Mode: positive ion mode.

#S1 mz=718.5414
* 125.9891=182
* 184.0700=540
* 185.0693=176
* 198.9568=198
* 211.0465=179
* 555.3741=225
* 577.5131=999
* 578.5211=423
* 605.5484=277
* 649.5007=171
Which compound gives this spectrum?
[M+H]+ of PE 34:1, C39H76NO8P (rule-based lipid annotation). Elutes at 666 s.
Fragment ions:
- 577.5131 = C37H69O4+
- 578.5211 = C33H73NO4P+

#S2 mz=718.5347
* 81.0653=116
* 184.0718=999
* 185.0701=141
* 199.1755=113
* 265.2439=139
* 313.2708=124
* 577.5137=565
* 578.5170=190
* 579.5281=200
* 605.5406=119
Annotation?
Ion formula C39H77NO8P+; adduct and structure open. Confidence 0.97. Elutes at 798 s.
Fragment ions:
- 313.2708 = C19H37O3+
- 577.5137 = C37H69O4+

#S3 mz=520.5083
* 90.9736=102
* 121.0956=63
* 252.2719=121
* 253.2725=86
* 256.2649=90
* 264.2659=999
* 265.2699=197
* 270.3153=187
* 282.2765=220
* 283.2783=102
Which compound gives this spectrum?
Head-group and chain ions give ceramide: Cer 18:1;O2/16:0, C34H67NO3, [M+H-H2O]+. Elutes at 767 s.
Fragment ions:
- 256.2649 = C16H34NO+
- 264.2659 = C18H34N+
- 270.3153 = C18H40N+
- 282.2765 = C18H36NO+

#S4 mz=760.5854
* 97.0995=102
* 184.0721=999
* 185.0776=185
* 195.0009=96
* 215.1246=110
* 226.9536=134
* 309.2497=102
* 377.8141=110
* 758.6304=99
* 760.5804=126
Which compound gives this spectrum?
Fragments are those of a phosphatidylcholine. Mass fits PC 34:1, C42H82NO8P, as [M+H]+. Elutes at 747 s.
Fragment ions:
- 97.0995 = C7H13+
- 760.5804 = precursor

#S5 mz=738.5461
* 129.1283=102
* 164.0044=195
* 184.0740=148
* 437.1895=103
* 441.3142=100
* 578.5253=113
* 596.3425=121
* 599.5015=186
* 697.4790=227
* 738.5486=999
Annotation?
Lipid: PC O-34:5 (C42H76NO7P, [M+H]+). Elutes at 639 s.
Fragment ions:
- 129.1283 = C8H17O+
- 441.3142 = C25H46O4P+
- 599.5015 = C39H67O4+
- 738.5486 = precursor

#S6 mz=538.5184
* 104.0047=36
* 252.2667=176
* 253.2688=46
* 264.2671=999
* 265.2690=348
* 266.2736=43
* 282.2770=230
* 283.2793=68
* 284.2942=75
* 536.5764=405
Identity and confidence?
Fragments are those of a ceramide. Mass fits Cer 18:1;O2/16:0, C34H67NO3, as [M+H]+. Elutes at 761 s.
Fragment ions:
- 252.2667 = C17H34N+
- 264.2671 = C18H34N+
- 282.2770 = C18H36NO+
- 284.2942 = C18H38NO+

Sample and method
Source given for the study: Homo sapiens
Mass spectrometer: maXis
Preparation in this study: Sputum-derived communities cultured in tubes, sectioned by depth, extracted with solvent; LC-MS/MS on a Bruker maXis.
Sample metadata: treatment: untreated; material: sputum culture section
Dataset: 3D WinCF Tubes
